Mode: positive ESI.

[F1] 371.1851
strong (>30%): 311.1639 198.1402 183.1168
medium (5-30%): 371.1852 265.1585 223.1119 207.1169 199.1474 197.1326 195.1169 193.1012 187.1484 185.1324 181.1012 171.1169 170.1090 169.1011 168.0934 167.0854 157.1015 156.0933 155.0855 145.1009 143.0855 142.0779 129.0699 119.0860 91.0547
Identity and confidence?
Ion formula C22H27O5+; adduct and structure open. Collision energy 27.5.
Fragment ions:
- m/z 371.1852 C22H27O5+ (precursor)
- m/z 311.1639 C20H23O3+ loss of C2H4O2
- m/z 265.1585 C19H21O+ loss of C3H6O4
- m/z 223.1119 C16H15O+ loss of C6H12O4
- m/z 207.1169 C16H15+ loss of C6H12O5
- m/z 199.1474 C15H19+ loss of C7H8O5
- m/z 198.1402 C15H18+•
- m/z 197.1326 C15H17+ loss of C7H10O5
- m/z 195.1169 C15H15+ loss of C7H12O5
- m/z 193.1012 C15H13+ loss of C7H14O5
- m/z 187.1484 C14H19+ loss of C8H8O5
- m/z 185.1324 C14H17+ loss of C8H10O5
- m/z 183.1168 C14H15+ loss of C8H12O5
- m/z 181.1012 C14H13+ loss of C8H14O5
- m/z 171.1169 C13H15+
- m/z 170.1090 C13H14+•
- m/z 169.1011 C13H13+
- m/z 168.0934 C13H12+•
- m/z 167.0854 C13H11+
- m/z 157.1015 C12H13+
- m/z 156.0933 C12H12+•
- m/z 155.0855 C12H11+
- m/z 145.1009 C11H13+
- m/z 143.0855 C11H11+
- m/z 129.0699 C10H9+
- m/z 119.0860 C9H11+
- m/z 91.0547 C7H7+

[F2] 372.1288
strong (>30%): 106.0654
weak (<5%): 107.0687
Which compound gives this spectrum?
C16H22NO9+; most likely C16H21NO9 as [M+H]+. No structure assigned. Collision energy 27.5.
Candidates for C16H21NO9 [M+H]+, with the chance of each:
- Nc1ccccc1COC1OC(COC(=O)CC(=O)O)C(O)C(O)C1O (in silico): 0.16
- O=C(O)CC(=O)Nc1ccccc1COC1OC(CO)C(O)C(O)C1O: 0.08
- something else: 0.76
Fragment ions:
- m/z 106.0654 C7H8N+

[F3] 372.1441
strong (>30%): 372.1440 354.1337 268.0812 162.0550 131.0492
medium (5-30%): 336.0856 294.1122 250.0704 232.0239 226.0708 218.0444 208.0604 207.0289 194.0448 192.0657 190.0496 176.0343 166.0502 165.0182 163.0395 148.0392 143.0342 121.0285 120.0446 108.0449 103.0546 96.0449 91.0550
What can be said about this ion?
Ion formula C20H22NO6+; adduct and structure open. Collision energy 27.5.
Fragment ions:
- m/z 372.1440 C20H22NO6+ (precursor)
- m/z 354.1337 C20H20NO5+ loss of H2O
- m/z 294.1122 C18H16NO3+ loss of C2H6O3
- m/z 268.0812 C12H14NO6+ loss of C8H8
- m/z 250.0704 C12H12NO5+ loss of C8H10O
- m/z 232.0239 C11H6NO5+ loss of C9H16O
- m/z 226.0708 C10H12NO5+ loss of C10H10O
- m/z 218.0444 C11H8NO4+ loss of C9H14O2
- m/z 208.0604 C10H10NO4+ loss of C10H12O2
- m/z 207.0289 C10H7O5+ loss of C10H15NO
- m/z 194.0448 C9H8NO4+ loss of C11H14O2
- m/z 192.0657 C10H10NO3+ loss of C10H12O3
- m/z 190.0496 C10H8NO3+ loss of C10H14O3
- m/z 176.0343 C9H6NO3+ loss of C11H16O3
- m/z 166.0502 C8H8NO3+
- m/z 165.0182 C8H5O4+
- m/z 163.0395 C9H7O3+
- m/z 162.0550 C9H8NO2+
- m/z 148.0392 C8H6NO2+
- m/z 143.0342 C6H7O4+
- m/z 131.0492 C9H7O+
- m/z 121.0285 C7H5O2+
- m/z 120.0446 C7H6NO+
- m/z 108.0449 C6H6NO+
- m/z 103.0546 C8H7+
- m/z 96.0449 C5H6NO+
- m/z 91.0550 C7H7+

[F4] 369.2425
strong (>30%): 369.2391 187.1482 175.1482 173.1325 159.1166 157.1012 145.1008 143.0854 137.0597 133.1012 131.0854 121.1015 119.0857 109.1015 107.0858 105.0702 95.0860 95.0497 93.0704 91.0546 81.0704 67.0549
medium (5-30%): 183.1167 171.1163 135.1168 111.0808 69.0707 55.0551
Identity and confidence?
Ion formula C24H33O3+; adduct and structure open. Collision energy 27.5.
Fragment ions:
- m/z 369.2391 C24H33O3+ (precursor)
- m/z 187.1482 C14H19+ loss of C10H14O3
- m/z 183.1167 C14H15+ loss of C10H18O3
- m/z 175.1482 C13H19+ loss of C11H14O3
- m/z 173.1325 C13H17+ loss of C11H16O3
- m/z 171.1163 C13H15+ loss of C11H18O3
- m/z 159.1166 C12H15+
- m/z 157.1012 C12H13+
- m/z 145.1008 C11H13+
- m/z 143.0854 C11H11+
- m/z 137.0597 C8H9O2+
- m/z 135.1168 C10H15+
- m/z 133.1012 C10H13+
- m/z 131.0854 C10H11+
- m/z 121.1015 C9H13+
- m/z 119.0857 C9H11+
- m/z 111.0808 C7H11O+
- m/z 109.1015 C8H13+
- m/z 107.0858 C8H11+
- m/z 105.0702 C8H9+
- m/z 95.0860 C7H11+
- m/z 95.0497 C6H7O+
- m/z 93.0704 C7H9+
- m/z 91.0546 C7H7+
- m/z 81.0704 C6H9+
- m/z 69.0707 C5H9+
- m/z 67.0549 C5H7+
- m/z 55.0551 C4H7+

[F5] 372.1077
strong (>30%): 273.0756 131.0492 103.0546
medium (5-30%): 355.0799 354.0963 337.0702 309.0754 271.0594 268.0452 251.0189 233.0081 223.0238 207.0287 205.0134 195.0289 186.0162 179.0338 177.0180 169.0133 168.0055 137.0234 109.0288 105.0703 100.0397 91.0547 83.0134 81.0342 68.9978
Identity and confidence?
C19H18NO7+; most likely C19H17NO7 as [M+H]+. No structure assigned. Collision energy 27.5.
Fragment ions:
- m/z 337.0702 C19H13O6+ loss of H2O + NH3
- m/z 309.0754 C18H13O5+ loss of CH5NO2
- m/z 273.0756 C15H13O5+ loss of C4H5NO2
- m/z 268.0452 C11H10NO7+ loss of C8H8
- m/z 251.0189 C11H7O7+ loss of C8H11N
- m/z 223.0238 C10H7O6+ loss of C9H11NO
- m/z 207.0287 C10H7O5+ loss of C9H11NO2
- m/z 195.0289 C9H7O5+ loss of C10H11NO2
- m/z 179.0338 C9H7O4+ loss of C10H11NO3
- m/z 177.0180 C9H5O4+ loss of C10H13NO3
- m/z 169.0133 C7H5O5+
- m/z 168.0055 C7H4O5+•
- m/z 137.0234 C7H5O3+
- m/z 131.0492 C9H7O+
- m/z 109.0288 C6H5O2+
- m/z 105.0703 C8H9+
- m/z 103.0546 C8H7+
- m/z 100.0397 C4H6NO2+
- m/z 91.0547 C7H7+
- m/z 83.0134 C4H3O2+
- m/z 81.0342 C5H5O+
- m/z 68.9978 C3HO2+

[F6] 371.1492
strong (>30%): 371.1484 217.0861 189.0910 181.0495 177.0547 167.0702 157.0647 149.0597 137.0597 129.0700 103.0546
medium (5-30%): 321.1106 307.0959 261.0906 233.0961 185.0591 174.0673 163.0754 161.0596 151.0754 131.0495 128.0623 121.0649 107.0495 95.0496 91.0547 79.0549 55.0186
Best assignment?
Ion formula C21H23O6+; adduct and structure open. Collision energy 27.5.
Fragment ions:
- m/z 371.1484 C21H23O6+ (precursor)
- m/z 307.0959 C19H15O4+ loss of C2H8O2
- m/z 261.0906 C18H13O2+ loss of C3H10O4
- m/z 233.0961 C17H13O+ loss of C4H10O5
- m/z 217.0861 C13H13O3+ loss of C8H10O3
- m/z 189.0910 C12H13O2+ loss of C9H10O4
- m/z 185.0591 C12H9O2+ loss of C9H14O4
- m/z 181.0495 C9H9O4+ loss of C12H14O2
- m/z 177.0547 C10H9O3+ loss of C11H14O3
- m/z 174.0673 C11H10O2+•
- m/z 167.0702 C9H11O3+
- m/z 163.0754 C10H11O2+
- m/z 161.0596 C10H9O2+
- m/z 157.0647 C11H9O+
- m/z 151.0754 C9H11O2+
- m/z 149.0597 C9H9O2+
- m/z 137.0597 C8H9O2+
- m/z 131.0495 C9H7O+
- m/z 129.0700 C10H9+
- m/z 128.0623 C10H8+•
- m/z 121.0649 C8H9O+
- m/z 107.0495 C7H7O+
- m/z 103.0546 C8H7+
- m/z 95.0496 C6H7O+
- m/z 91.0547 C7H7+
- m/z 79.0549 C6H7+
- m/z 55.0186 C3H3O+

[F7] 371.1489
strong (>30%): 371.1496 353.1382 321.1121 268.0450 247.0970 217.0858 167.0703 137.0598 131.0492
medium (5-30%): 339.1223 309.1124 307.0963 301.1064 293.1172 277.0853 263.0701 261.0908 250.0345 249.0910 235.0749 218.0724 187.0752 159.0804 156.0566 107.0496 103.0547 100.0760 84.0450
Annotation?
Ion formula C21H23O6+; adduct and structure open. Collision energy 27.5.
Fragment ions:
- m/z 371.1496 C21H23O6+ (precursor)
- m/z 353.1382 C21H21O5+ loss of H2O
- m/z 339.1223 C20H19O5+ loss of CH4O
- m/z 321.1121 C20H17O4+ loss of CH6O2
- m/z 309.1124 C19H17O4+ loss of C2H6O2
- m/z 307.0963 C19H15O4+ loss of C2H8O2
- m/z 301.1064 C17H17O5+ loss of C4H6O
- m/z 293.1172 C19H17O3+ loss of C2H6O3
- m/z 261.0908 C18H13O2+ loss of C3H10O4
- m/z 249.0910 C17H13O2+ loss of C4H10O4
- m/z 247.0970 C14H15O4+ loss of C7H8O2
- m/z 235.0749 C16H11O2+ loss of C5H12O4
- m/z 218.0724 C16H10O+•
- m/z 217.0858 C13H13O3+ loss of C8H10O3
- m/z 187.0752 C12H11O2+ loss of C9H12O4
- m/z 167.0703 C9H11O3+
- m/z 159.0804 C11H11O+
- m/z 156.0566 C11H8O+•
- m/z 137.0598 C8H9O2+
- m/z 131.0492 C9H7O+
- m/z 107.0496 C7H7O+
- m/z 103.0547 C8H7+

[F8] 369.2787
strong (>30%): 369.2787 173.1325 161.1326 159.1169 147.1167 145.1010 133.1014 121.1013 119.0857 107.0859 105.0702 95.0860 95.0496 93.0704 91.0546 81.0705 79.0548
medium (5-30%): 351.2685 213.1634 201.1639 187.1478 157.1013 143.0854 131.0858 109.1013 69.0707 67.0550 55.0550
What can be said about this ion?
Ion formula C25H37O2+; adduct and structure open. Collision energy 27.5.
Fragment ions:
- m/z 369.2787 C25H37O2+ (precursor)
- m/z 351.2685 C25H35O+ loss of H2O
- m/z 213.1634 C16H21+ loss of C9H16O2
- m/z 201.1639 C15H21+ loss of C10H16O2
- m/z 187.1478 C14H19+ loss of C11H18O2
- m/z 173.1325 C13H17+ loss of C12H20O2
- m/z 161.1326 C12H17+
- m/z 159.1169 C12H15+
- m/z 157.1013 C12H13+
- m/z 147.1167 C11H15+
- m/z 145.1010 C11H13+
- m/z 143.0854 C11H11+
- m/z 133.1014 C10H13+
- m/z 131.0858 C10H11+
- m/z 121.1013 C9H13+
- m/z 119.0857 C9H11+
- m/z 109.1013 C8H13+
- m/z 107.0859 C8H11+
- m/z 105.0702 C8H9+
- m/z 95.0860 C7H11+
- m/z 95.0496 C6H7O+
- m/z 93.0704 C7H9+
- m/z 91.0546 C7H7+
- m/z 81.0705 C6H9+
- m/z 79.0548 C6H7+
- m/z 69.0707 C5H9+
- m/z 67.0550 C5H7+
- m/z 55.0550 C4H7+

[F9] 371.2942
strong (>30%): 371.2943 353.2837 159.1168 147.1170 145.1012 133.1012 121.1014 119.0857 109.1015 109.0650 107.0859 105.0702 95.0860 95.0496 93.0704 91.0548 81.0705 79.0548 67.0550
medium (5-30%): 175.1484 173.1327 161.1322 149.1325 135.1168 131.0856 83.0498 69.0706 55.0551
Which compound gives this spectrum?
Ion formula C25H39O2+; adduct and structure open. Likely class: Steroids and steroid derivatives. Collision energy 27.5.
Fragment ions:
- m/z 371.2943 C25H39O2+ (precursor)
- m/z 353.2837 C25H37O+ loss of H2O
- m/z 175.1484 C13H19+ loss of C12H20O2
- m/z 173.1327 C13H17+ loss of C12H22O2
- m/z 161.1322 C12H17+
- m/z 159.1168 C12H15+
- m/z 149.1325 C11H17+
- m/z 147.1170 C11H15+
- m/z 145.1012 C11H13+
- m/z 135.1168 C10H15+
- m/z 133.1012 C10H13+
- m/z 131.0856 C10H11+
- m/z 121.1014 C9H13+
- m/z 119.0857 C9H11+
- m/z 109.1015 C8H13+
- m/z 109.0650 C7H9O+
- m/z 107.0859 C8H11+
- m/z 105.0702 C8H9+
- m/z 95.0860 C7H11+
- m/z 95.0496 C6H7O+
- m/z 93.0704 C7H9+
- m/z 91.0548 C7H7+
- m/z 83.0498 C5H7O+
- m/z 81.0705 C6H9+
- m/z 79.0548 C6H7+
- m/z 69.0706 C5H9+
- m/z 67.0550 C5H7+
- m/z 55.0551 C4H7+

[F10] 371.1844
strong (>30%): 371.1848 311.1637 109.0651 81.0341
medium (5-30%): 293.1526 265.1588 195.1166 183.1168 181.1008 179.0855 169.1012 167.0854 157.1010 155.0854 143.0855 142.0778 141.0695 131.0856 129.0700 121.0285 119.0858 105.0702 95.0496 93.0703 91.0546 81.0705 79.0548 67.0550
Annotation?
Best ion formula, uncertain: C22H27O5+. Collision energy 27.5.
Fragment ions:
- m/z 371.1848 C22H27O5+ (precursor)
- m/z 311.1637 C20H23O3+ loss of C2H4O2
- m/z 265.1588 C19H21O+ loss of C3H6O4
- m/z 195.1166 C15H15+ loss of C7H12O5
- m/z 183.1168 C14H15+ loss of C8H12O5
- m/z 181.1008 C14H13+ loss of C8H14O5
- m/z 179.0855 C14H11+ loss of C8H16O5
- m/z 169.1012 C13H13+
- m/z 167.0854 C13H11+
- m/z 157.1010 C12H13+
- m/z 155.0854 C12H11+
- m/z 143.0855 C11H11+
- m/z 142.0778 C11H10+•
- m/z 141.0695 C11H9+
- m/z 131.0856 C10H11+
- m/z 129.0700 C10H9+
- m/z 121.0285 C7H5O2+
- m/z 119.0858 C9H11+
- m/z 109.0651 C7H9O+
- m/z 105.0702 C8H9+
- m/z 95.0496 C6H7O+
- m/z 93.0703 C7H9+
- m/z 91.0546 C7H7+
- m/z 81.0705 C6H9+
- m/z 81.0341 C5H5O+
- m/z 79.0548 C6H7+
- m/z 67.0550 C5H7+

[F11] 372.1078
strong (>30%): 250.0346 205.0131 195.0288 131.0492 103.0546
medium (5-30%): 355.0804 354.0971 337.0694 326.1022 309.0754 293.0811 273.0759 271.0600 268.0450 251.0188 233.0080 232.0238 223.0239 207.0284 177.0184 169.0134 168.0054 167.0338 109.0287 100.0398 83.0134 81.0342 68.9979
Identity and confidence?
C19H18NO7+; most likely C19H17NO7 as [M+H]+. No structure assigned. Collision energy 27.5.
Fragment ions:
- m/z 354.0971 C19H16NO6+ loss of H2O
- m/z 326.1022 C18H16NO5+ loss of CH2O2
- m/z 309.0754 C18H13O5+ loss of CH5NO2
- m/z 293.0811 C18H13O4+ loss of CH5NO3
- m/z 273.0759 C15H13O5+ loss of C4H5NO2
- m/z 271.0600 C15H11O5+ loss of C4H7NO2
- m/z 268.0450 C11H10NO7+ loss of C8H8
- m/z 251.0188 C11H7O7+ loss of C8H11N
- m/z 250.0346 C11H8NO6+ loss of C8H10O
- m/z 232.0238 C11H6NO5+ loss of C8H12O2
- m/z 223.0239 C10H7O6+ loss of C9H11NO
- m/z 207.0284 C10H7O5+ loss of C9H11NO2
- m/z 195.0288 C9H7O5+ loss of C10H11NO2
- m/z 177.0184 C9H5O4+ loss of C10H13NO3
- m/z 169.0134 C7H5O5+
- m/z 168.0054 C7H4O5+•
- m/z 167.0338 C8H7O4+
- m/z 131.0492 C9H7O+
- m/z 109.0287 C6H5O2+
- m/z 103.0546 C8H7+
- m/z 100.0398 C4H6NO2+
- m/z 83.0134 C4H3O2+
- m/z 81.0342 C5H5O+
- m/z 68.9979 C3HO2+

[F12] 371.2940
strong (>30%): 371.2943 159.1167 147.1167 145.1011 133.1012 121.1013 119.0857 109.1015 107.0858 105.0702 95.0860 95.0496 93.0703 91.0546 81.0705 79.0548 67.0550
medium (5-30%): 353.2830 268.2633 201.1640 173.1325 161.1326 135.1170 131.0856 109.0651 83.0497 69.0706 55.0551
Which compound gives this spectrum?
Ion formula C25H39O2+; adduct and structure open. Collision energy 27.5.
Fragment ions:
- m/z 371.2943 C25H39O2+ (precursor)
- m/z 201.1640 C15H21+ loss of C10H18O2
- m/z 173.1325 C13H17+ loss of C12H22O2
- m/z 161.1326 C12H17+
- m/z 159.1167 C12H15+
- m/z 147.1167 C11H15+
- m/z 145.1011 C11H13+
- m/z 135.1170 C10H15+
- m/z 133.1012 C10H13+
- m/z 131.0856 C10H11+
- m/z 121.1013 C9H13+
- m/z 119.0857 C9H11+
- m/z 109.1015 C8H13+
- m/z 109.0651 C7H9O+
- m/z 107.0858 C8H11+
- m/z 105.0702 C8H9+
- m/z 95.0860 C7H11+
- m/z 95.0496 C6H7O+
- m/z 93.0703 C7H9+
- m/z 91.0546 C7H7+
- m/z 83.0497 C5H7O+
- m/z 81.0705 C6H9+
- m/z 79.0548 C6H7+
- m/z 69.0706 C5H9+
- m/z 67.0550 C5H7+
- m/z 55.0551 C4H7+

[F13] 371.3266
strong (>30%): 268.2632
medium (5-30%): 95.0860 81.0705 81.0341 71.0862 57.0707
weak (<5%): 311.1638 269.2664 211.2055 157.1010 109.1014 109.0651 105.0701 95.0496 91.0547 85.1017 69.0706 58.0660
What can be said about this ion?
Formula C21H43N2O3, ion [M]+. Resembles Myristamidopropyl betaine (CCCCCCCCCCCCCC(=O)NCCC[N+](C)(C)CC(=O)O) but not peak for peak; possibly an isomer. Chain, branch and double-bond positions are not determined. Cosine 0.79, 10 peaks. Collision energy 27.5.
Fragment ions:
- m/z 268.2632 C17H34NO+ loss of C4H9NO2
- m/z 109.1014 C8H13+
- m/z 95.0860 C7H11+
- m/z 85.1017 C6H13+
- m/z 81.0705 C6H9+
- m/z 71.0862 C5H11+
- m/z 69.0706 C5H9+
- m/z 57.0707 C4H9+

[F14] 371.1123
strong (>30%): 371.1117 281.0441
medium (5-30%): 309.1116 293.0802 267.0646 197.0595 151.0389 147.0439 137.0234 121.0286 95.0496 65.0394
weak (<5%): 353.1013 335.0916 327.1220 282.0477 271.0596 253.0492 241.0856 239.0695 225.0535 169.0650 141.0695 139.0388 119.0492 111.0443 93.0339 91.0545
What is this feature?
Ion formula C20H19O7+; adduct and structure open. Collision energy 27.5.
Fragment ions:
- m/z 371.1117 C20H19O7+ (precursor)
- m/z 309.1116 C19H17O4+ loss of CH2O3
- m/z 293.0802 C18H13O4+ loss of C2H6O3
- m/z 281.0441 C16H9O5+ loss of C4H10O2
- m/z 267.0646 C16H11O4+ loss of C4H8O3
- m/z 253.0492 C15H9O4+ loss of C5H10O3
- m/z 197.0595 C13H9O2+ loss of C7H10O5
- m/z 169.0650 C12H9O+
- m/z 151.0389 C8H7O3+
- m/z 147.0439 C9H7O2+
- m/z 137.0234 C7H5O3+
- m/z 121.0286 C7H5O2+
- m/z 111.0443 C6H7O2+
- m/z 95.0496 C6H7O+
- m/z 93.0339 C6H5O+
- m/z 65.0394 C5H5+

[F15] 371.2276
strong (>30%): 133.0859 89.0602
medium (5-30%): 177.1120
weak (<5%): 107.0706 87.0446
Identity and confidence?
Best structure, with high confidence: Octaethylene glycol, OCCOCCOCCOCCOCCOCCOCCOCCO (C16H34O9, [M+H]+). Collision energy 27.5.
Candidates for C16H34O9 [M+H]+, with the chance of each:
- Octaethylene glycol, OCCOCCOCCOCCOCCOCCOCCOCCO: 0.92
- something else: 0.08
Fragment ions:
- m/z 177.1120 C8H17O4+ loss of C8H18O5
- m/z 133.0859 C6H13O3+
- m/z 89.0602 C4H9O2+
- m/z 87.0446 C4H7O2+

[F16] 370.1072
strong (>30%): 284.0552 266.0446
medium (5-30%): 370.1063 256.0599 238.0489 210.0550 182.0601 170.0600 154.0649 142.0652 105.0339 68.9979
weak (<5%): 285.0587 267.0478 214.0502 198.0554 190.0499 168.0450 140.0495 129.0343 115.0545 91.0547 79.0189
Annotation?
Unknown. Collision energy 27.5.

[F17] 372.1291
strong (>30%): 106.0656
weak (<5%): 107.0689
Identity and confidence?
C16H22NO9+; most likely C16H21NO9 as [M+H]+. No structure assigned. Collision energy 27.5.
Candidates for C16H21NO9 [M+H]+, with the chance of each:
- Nc1ccccc1COC1OC(COC(=O)CC(=O)O)C(O)C(O)C1O (in silico): 0.16
- O=C(O)CC(=O)Nc1ccccc1COC1OC(CO)C(O)C(O)C1O: 0.08
- something else: 0.76
Fragment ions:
- m/z 106.0656 C7H8N+

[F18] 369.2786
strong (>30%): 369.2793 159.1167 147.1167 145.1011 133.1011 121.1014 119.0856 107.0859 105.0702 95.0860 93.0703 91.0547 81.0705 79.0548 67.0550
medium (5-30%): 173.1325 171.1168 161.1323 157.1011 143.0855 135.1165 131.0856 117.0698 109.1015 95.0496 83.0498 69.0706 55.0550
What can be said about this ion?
Ion formula C25H37O2+; adduct and structure open. Collision energy 27.5.
Fragment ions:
- m/z 369.2793 C25H37O2+ (precursor)
- m/z 173.1325 C13H17+ loss of C12H20O2
- m/z 171.1168 C13H15+ loss of C12H22O2
- m/z 161.1323 C12H17+
- m/z 159.1167 C12H15+
- m/z 157.1011 C12H13+
- m/z 147.1167 C11H15+
- m/z 145.1011 C11H13+
- m/z 143.0855 C11H11+
- m/z 135.1165 C10H15+
- m/z 133.1011 C10H13+
- m/z 131.0856 C10H11+
- m/z 121.1014 C9H13+
- m/z 119.0856 C9H11+
- m/z 117.0698 C9H9+
- m/z 109.1015 C8H13+
- m/z 107.0859 C8H11+
- m/z 105.0702 C8H9+
- m/z 95.0860 C7H11+
- m/z 95.0496 C6H7O+
- m/z 93.0703 C7H9+
- m/z 91.0547 C7H7+
- m/z 83.0498 C5H7O+
- m/z 81.0705 C6H9+
- m/z 79.0548 C6H7+
- m/z 69.0706 C5H9+
- m/z 67.0550 C5H7+
- m/z 55.0550 C4H7+

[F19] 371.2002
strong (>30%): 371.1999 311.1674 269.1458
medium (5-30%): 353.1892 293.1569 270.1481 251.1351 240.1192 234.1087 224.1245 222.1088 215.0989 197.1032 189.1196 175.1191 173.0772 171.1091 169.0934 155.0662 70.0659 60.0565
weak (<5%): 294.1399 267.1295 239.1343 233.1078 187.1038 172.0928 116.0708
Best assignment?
Unassigned. Collision energy 27.5.

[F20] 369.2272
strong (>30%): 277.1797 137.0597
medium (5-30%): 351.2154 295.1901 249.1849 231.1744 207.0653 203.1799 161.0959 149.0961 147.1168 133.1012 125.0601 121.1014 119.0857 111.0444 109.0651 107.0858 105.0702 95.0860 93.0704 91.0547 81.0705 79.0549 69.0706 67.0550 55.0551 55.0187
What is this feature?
Ion formula C20H33O6+; adduct and structure open. Collision energy 27.5.
Fragment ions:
- m/z 295.1901 C17H27O4+ loss of C3H6O2
- m/z 277.1797 C17H25O3+ loss of C3H8O3
- m/z 249.1849 C16H25O2+ loss of C4H8O4
- m/z 231.1744 C16H23O+ loss of C4H10O5
- m/z 203.1799 C15H23+ loss of C5H10O6
- m/z 161.0959 C11H13O+
- m/z 149.0961 C10H13O+
- m/z 147.1168 C11H15+
- m/z 137.0597 C8H9O2+
- m/z 133.1012 C10H13+
- m/z 125.0601 C7H9O2+
- m/z 121.1014 C9H13+
- m/z 119.0857 C9H11+
- m/z 111.0444 C6H7O2+
- m/z 109.0651 C7H9O+
- m/z 107.0858 C8H11+
- m/z 105.0702 C8H9+
- m/z 95.0860 C7H11+
- m/z 93.0704 C7H9+
- m/z 91.0547 C7H7+
- m/z 81.0705 C6H9+
- m/z 79.0549 C6H7+
- m/z 69.0706 C5H9+
- m/z 67.0550 C5H7+
- m/z 55.0551 C4H7+
- m/z 55.0187 C3H3O+

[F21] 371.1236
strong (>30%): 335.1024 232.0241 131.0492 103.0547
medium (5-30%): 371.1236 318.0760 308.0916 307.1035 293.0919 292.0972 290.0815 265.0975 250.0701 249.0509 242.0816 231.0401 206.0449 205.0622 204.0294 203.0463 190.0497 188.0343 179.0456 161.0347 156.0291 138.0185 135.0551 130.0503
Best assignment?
Best ion formula, uncertain: C19H19N2O6+. Collision energy 27.5.
Fragment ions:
- m/z 371.1236 C19H19N2O6+ (precursor)
- m/z 335.1024 C19H15N2O4+ loss of 2 H2O
- m/z 318.0760 C19H12NO4+ loss of 2 H2O + NH3
- m/z 308.0916 C18H14NO4+ loss of CH5NO2
- m/z 293.0919 C17H13N2O3+ loss of C2H6O3
- m/z 292.0972 C18H14NO3+ loss of CH5NO3
- m/z 290.0815 C18H12NO3+ loss of CH7NO3
- m/z 265.0975 C16H13N2O2+ loss of C3H6O4
- m/z 249.0509 C11H9N2O5+ loss of C8H10O
- m/z 242.0816 C14H12NO3+ loss of C5H7NO3
- m/z 232.0241 C11H6NO5+ loss of C8H13NO
- m/z 231.0401 C11H7N2O4+ loss of C8H12O2
- m/z 206.0449 C10H8NO4+ loss of C9H11NO2
- m/z 204.0294 C10H6NO4+ loss of C9H13NO2
- m/z 203.0463 C10H7N2O3+ loss of C9H12O3
- m/z 190.0497 C10H8NO3+ loss of C9H11NO3
- m/z 188.0343 C10H6NO3+ loss of C9H13NO3
- m/z 179.0456 C8H7N2O3+ loss of C11H12O3
- m/z 161.0347 C8H5N2O2+
- m/z 156.0291 C6H6NO4+
- m/z 138.0185 C6H4NO3+
- m/z 135.0551 C7H7N2O+
- m/z 131.0492 C9H7O+
- m/z 130.0503 C5H8NO3+
- m/z 103.0547 C8H7+

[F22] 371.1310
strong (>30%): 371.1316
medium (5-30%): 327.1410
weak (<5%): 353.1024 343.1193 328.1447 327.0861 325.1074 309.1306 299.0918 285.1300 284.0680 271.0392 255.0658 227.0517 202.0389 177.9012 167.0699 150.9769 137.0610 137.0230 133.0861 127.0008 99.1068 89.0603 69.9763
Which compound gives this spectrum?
Ion formula C15H24NaO9+; adduct and structure open. Collision energy 27.5.
Fragment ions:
- m/z 371.1316 C15H24NaO9+ (precursor)
- m/z 327.1410 C14H24NaO7+ loss of CO2
- m/z 133.0861 C6H13O3+
- m/z 89.0603 C4H9O2+

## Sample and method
Species named by the depositors: Scutellaria barbata
Mass spectrometer: Q Exactive
Project: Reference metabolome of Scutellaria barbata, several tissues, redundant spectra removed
